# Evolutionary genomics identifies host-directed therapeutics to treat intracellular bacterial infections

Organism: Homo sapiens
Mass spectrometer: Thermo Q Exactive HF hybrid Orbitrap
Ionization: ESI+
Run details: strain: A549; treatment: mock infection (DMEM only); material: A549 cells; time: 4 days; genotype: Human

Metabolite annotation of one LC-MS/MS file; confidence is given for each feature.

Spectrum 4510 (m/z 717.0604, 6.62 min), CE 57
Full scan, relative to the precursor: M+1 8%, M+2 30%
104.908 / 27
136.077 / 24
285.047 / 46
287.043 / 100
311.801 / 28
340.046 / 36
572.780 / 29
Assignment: Unknown.

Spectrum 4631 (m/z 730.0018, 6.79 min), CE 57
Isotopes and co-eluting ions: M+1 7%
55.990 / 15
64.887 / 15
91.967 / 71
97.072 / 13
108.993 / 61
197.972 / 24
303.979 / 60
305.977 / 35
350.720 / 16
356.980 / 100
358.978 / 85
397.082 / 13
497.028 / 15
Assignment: Unassigned.

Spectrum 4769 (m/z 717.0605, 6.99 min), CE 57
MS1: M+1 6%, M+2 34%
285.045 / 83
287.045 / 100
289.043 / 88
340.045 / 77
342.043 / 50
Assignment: Unassigned.

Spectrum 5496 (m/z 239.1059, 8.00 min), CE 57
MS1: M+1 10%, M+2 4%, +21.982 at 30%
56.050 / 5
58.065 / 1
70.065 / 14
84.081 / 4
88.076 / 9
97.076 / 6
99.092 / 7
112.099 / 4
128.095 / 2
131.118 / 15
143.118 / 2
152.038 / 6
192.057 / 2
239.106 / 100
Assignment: Assigned ions: 131.118 C6H15N2O+, 88.076 C4H10NO+, 70.065 C4H8N+. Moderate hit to 4-(2-Hydroxyethyl)-1-piperazineethanesulfonic acid, O=S(=O)([O-])CCN1CC[NH+](CCO)CC1; C8H18N2O4S as [M+H]+. The formula is firmer than the structure. (Organoheterocyclic compounds / Diazinanes)
